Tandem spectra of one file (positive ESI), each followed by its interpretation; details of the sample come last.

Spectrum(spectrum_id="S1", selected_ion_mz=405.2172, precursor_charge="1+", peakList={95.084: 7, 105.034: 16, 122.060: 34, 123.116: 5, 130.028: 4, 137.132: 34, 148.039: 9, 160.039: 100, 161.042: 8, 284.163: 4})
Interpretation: Ion C25H29N2O3+, likely [M+H]+ of C25H28N2O3; structure open. tR 377 s.
Peak assignments: m/z 160.039 C9H6NO2+ | m/z 148.039 C8H6NO2+ | m/z 137.132 C10H17+ | m/z 123.116 C9H15+ | m/z 122.060 C7H8NO+ | m/z 105.034 C7H5O+

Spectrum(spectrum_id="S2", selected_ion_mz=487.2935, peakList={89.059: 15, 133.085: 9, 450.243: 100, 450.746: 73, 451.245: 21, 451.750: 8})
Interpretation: Unknown. tR 234 s.

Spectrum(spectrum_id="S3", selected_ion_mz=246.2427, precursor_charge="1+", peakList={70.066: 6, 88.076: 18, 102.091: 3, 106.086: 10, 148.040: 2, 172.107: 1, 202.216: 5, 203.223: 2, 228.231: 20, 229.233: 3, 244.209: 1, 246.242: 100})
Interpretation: Ion formula C14H32NO2+; adduct and structure open. tR 276 s.
Peak assignments: m/z 246.242 precursor | m/z 228.231 C14H30NO+ loss of H2O | m/z 202.216 C12H28NO+ loss of C2H4O

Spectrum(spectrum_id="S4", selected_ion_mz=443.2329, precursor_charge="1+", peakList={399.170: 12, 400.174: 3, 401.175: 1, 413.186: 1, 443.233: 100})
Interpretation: Ion formula C28H31N2O3+; adduct and structure open. tR 341 s.
Peak assignments: m/z 443.233 precursor | m/z 413.186 C26H25N2O3+ loss of C2H6 | m/z 399.170 C25H23N2O3+ loss of C3H8

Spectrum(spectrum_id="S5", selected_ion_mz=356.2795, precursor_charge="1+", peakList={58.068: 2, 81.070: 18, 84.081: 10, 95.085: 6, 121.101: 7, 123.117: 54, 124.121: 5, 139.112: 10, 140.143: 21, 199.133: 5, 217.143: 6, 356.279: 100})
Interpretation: Ion C20H38NO4+, likely [M+H]+ of C20H37NO4; structure open. Likely class: Fatty Acyls. tR 287 s.
Structure candidates for C20H37NO4 [M+H]+, most likely first: 0.20 COC(=O)CCCCCCCCC(=O)OC1CC(C)(C)NC(C)(C)C1 (in silico) | 0.80 not listed
Peak assignments: m/z 356.279 precursor | m/z 217.143 C11H21O4+ | m/z 199.133 C11H19O3+ | m/z 140.143 C9H18N+ | m/z 139.112 C9H15O+ | m/z 123.117 C9H15+ | m/z 121.101 C9H13+ | m/z 95.085 C7H11+ | m/z 84.081 C5H10N+ | m/z 81.070 C6H9+

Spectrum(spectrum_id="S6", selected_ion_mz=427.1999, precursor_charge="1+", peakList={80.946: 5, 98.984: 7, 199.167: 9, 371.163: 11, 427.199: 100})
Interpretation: Ion C25H28N2NaO3+, likely [M+Na]+ of C25H28N2O3; structure open. Another ion of the same compound would help confirm this. tR 377 s.
Peak assignments: m/z 427.199 precursor | m/z 371.163 C25H23O3+ loss of H5N2Na

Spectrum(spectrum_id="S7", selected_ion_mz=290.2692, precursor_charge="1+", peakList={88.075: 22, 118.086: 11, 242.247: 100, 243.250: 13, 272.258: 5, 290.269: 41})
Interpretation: Ion formula probably C16H36NO3+. tR 320 s.
Structure candidates for C16H36NO3 [M]+, most likely first: 0.43 dodecyl-hydroxy-bis(2-hydroxyethyl)azanium, CCCCCCCCCCCC[N+](O)(CCO)CCO | 0.57 not listed
Peak assignments: m/z 290.269 precursor | m/z 272.258 C16H34NO2+ loss of H2O | m/z 242.247 C15H32NO+ loss of CH4O2 | m/z 118.086 C5H12NO2+ | m/z 88.075 C4H10NO+

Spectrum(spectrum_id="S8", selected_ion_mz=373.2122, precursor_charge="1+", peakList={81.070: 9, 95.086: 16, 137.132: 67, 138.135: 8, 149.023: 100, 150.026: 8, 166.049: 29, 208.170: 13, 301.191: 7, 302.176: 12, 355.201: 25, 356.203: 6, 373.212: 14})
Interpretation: Ion C21H29N2O4+, likely [M+H]+ of C21H28N2O4; structure open. tR 282 s.
Peak assignments: m/z 373.212 precursor | m/z 355.201 C21H27N2O3+ loss of H2O | m/z 302.176 C18H24NO3+ loss of C3H5NO | m/z 301.191 C18H25N2O2+ loss of C3H4O2 | m/z 208.170 C13H22NO+ | m/z 166.049 C8H8NO3+ | m/z 149.023 C8H5O3+ | m/z 137.132 C10H17+ | m/z 95.086 C7H11+ | m/z 81.070 C6H9+

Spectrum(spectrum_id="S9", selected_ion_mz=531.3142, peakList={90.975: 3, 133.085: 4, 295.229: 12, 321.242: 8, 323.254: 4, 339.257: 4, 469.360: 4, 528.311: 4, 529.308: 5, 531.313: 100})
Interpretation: Not annotated. tR 364 s.

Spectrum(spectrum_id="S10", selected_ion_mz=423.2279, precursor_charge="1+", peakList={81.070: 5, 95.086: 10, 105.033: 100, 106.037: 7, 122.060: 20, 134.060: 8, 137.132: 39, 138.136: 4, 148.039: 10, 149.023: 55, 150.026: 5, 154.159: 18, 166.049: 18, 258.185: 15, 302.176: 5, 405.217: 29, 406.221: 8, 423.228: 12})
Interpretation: Ion C25H31N2O4+, likely [M+H]+ of C25H30N2O4; structure open. tR 312 s.
Peak assignments: m/z 423.228 precursor | m/z 405.217 C25H29N2O3+ loss of H2O | m/z 302.176 C18H24NO3+ | m/z 258.185 C17H24NO+ | m/z 166.049 C8H8NO3+ | m/z 154.159 C10H20N+ | m/z 149.023 C8H5O3+ | m/z 148.039 C8H6NO2+ | m/z 137.132 C10H17+ | m/z 134.060 C8H8NO+ | m/z 122.060 C7H8NO+ | m/z 105.033 C7H5O+ | m/z 95.086 C7H11+ | m/z 81.070 C6H9+

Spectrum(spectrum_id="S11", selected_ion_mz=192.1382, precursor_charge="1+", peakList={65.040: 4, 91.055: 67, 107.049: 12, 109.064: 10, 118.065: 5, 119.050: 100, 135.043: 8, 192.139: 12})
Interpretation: Ion formula C12H18NO+; adduct and structure open. tR 287 s.
Peak assignments: m/z 192.139 precursor | m/z 119.050 C8H7O+ loss of C4H11N | m/z 118.065 C8H8N+ loss of C4H10O | m/z 109.064 C7H9O+ loss of C5H9N | m/z 107.049 C7H7O+ loss of C5H11N | m/z 91.055 C7H7+

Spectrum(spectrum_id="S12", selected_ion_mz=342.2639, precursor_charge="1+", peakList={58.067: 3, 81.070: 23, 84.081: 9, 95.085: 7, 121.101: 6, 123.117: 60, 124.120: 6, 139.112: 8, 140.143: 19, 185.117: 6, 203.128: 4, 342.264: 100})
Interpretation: Ion formula C19H36NO4+; adduct and structure open. Likely class: Fatty Acyls. tR 251 s.
Peak assignments: m/z 342.264 precursor | m/z 203.128 C10H19O4+ | m/z 185.117 C10H17O3+ | m/z 140.143 C9H18N+ | m/z 139.112 C9H15O+ | m/z 123.117 C9H15+ | m/z 121.101 C9H13+ | m/z 95.085 C7H11+ | m/z 84.081 C5H10N+ | m/z 81.070 C6H9+

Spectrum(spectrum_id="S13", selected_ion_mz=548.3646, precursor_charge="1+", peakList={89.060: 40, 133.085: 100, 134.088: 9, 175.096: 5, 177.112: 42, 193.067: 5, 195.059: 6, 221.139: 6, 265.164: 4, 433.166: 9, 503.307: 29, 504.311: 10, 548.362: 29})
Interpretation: Ion C24H54NO12+, likely [M+NH4]+ of C24H50O12; structure open. Likely class: Organooxygen compounds. tR 201 s.
Structure candidates for C24H50O12 [M+NH4]+, most likely first: 0.13 CCOCCOCCOCCOCCOCCOCCOCCOCCOCCOCCOCCO (in silico) | 0.87 not listed
Peak assignments: m/z 548.362 precursor | m/z 503.307 C22H47O12+ loss of C2H7N | m/z 265.164 C12H25O6+ | m/z 177.112 C8H17O4+ | m/z 175.096 C8H15O4+ | m/z 133.085 C6H13O3+ | m/z 89.060 C4H9O2+

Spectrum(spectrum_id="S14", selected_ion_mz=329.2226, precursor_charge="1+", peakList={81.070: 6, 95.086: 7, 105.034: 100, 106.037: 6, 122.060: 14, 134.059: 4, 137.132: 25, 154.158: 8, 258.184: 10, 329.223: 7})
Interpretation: Ion C20H29N2O2+, likely [M+H]+ of C20H28N2O2; structure open. Likely class: Benzene and substituted derivatives. tR 295 s.
Structure candidates for C20H28N2O2 [M+H]+, most likely first: 0.17 C=CC(=O)NC1CC(C)(C)CC(C)(CNC(=O)c2ccccc2)C1 (in silico) | 0.83 not listed
Peak assignments: m/z 329.223 precursor | m/z 258.184 C17H24NO+ loss of C3H5NO | m/z 154.158 C10H20N+ | m/z 137.132 C10H17+ | m/z 134.059 C8H8NO+ | m/z 122.060 C7H8NO+ | m/z 105.034 C7H5O+ | m/z 95.086 C7H11+ | m/z 81.070 C6H9+

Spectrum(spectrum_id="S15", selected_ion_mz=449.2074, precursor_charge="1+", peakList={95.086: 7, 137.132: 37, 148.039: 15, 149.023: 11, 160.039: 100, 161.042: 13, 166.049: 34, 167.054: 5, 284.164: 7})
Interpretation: Ion C26H29N2O5+, likely [M+H]+ of C26H28N2O5; structure open. tR 345 s.
Peak assignments: m/z 284.164 C18H22NO2+ | m/z 166.049 C8H8NO3+ | m/z 160.039 C9H6NO2+ | m/z 149.023 C8H5O3+ | m/z 148.039 C8H6NO2+ | m/z 137.132 C10H17+ | m/z 95.086 C7H11+

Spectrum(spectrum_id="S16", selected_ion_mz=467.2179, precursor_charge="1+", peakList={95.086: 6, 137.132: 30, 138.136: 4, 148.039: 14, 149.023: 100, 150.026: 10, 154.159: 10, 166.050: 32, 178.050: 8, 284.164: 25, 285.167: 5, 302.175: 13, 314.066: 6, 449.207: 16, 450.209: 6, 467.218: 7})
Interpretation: Ion C26H31N2O6+, likely [M+H]+ of C26H30N2O6; structure open. tR 289 s.
Peak assignments: m/z 467.218 precursor | m/z 449.207 C26H29N2O5+ loss of H2O | m/z 314.066 C16H12NO6+ | m/z 302.175 C18H24NO3+ | m/z 284.164 C18H22NO2+ | m/z 178.050 C9H8NO3+ | m/z 166.050 C8H8NO3+ | m/z 154.159 C10H20N+ | m/z 149.023 C8H5O3+ | m/z 148.039 C8H6NO2+ | m/z 137.132 C10H17+ | m/z 95.086 C7H11+

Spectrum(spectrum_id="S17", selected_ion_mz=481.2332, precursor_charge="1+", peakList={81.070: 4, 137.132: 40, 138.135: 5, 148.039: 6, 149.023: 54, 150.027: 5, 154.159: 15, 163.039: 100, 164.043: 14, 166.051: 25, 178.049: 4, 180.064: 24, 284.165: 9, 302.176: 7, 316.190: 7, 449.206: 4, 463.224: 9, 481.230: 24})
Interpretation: Ion C27H33N2O6+, likely [M+H]+ of C27H32N2O6; structure open. tR 320 s.
Peak assignments: m/z 481.230 precursor | m/z 463.224 C27H31N2O5+ loss of H2O | m/z 449.206 C26H29N2O5+ loss of CH4O | m/z 316.190 C19H26NO3+ | m/z 302.176 C18H24NO3+ | m/z 284.165 C18H22NO2+ | m/z 180.064 C9H10NO3+ | m/z 178.049 C9H8NO3+ | m/z 166.051 C8H8NO3+ | m/z 163.039 C9H7O3+ | m/z 154.159 C10H20N+ | m/z 149.023 C8H5O3+ | m/z 148.039 C8H6NO2+ | m/z 137.132 C10H17+ | m/z 81.070 C6H9+

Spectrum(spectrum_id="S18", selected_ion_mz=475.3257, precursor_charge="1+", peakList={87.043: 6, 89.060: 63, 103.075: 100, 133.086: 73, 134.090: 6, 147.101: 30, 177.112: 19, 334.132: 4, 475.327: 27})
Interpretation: Ion C24H44N4NaO4+, likely [M+Na]+ of C24H44N4O4; structure open. Another ion of the same compound would help confirm this. tR 210 s.
Peak assignments: m/z 475.327 precursor | m/z 147.101 C7H15O3+ | m/z 103.075 C5H11O2+ | m/z 87.043 C4H7O2+

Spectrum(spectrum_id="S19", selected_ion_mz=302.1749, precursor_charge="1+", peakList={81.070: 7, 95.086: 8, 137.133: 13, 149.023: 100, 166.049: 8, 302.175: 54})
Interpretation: Ion formula C18H24NO3+; adduct and structure open. tR 311 s.
Peak assignments: m/z 302.175 precursor | m/z 166.049 C8H8NO3+ | m/z 149.023 C8H5O3+ | m/z 137.133 C10H17+ | m/z 95.086 C7H11+ | m/z 81.070 C6H9+

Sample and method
Source given for the study: Marine Sediment
MS platform: impact
Study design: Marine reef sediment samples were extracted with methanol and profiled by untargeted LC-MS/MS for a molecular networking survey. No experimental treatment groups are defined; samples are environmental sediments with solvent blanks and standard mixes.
This injection: method: C18 RP-UHPLC, positive mode, Bruker maXis Impact; material: marine reef sediment; extract: 50% methanol
Title: SEED Sediment Samples Dec 2018
Tags: Marine Sediment, Reef, Soil
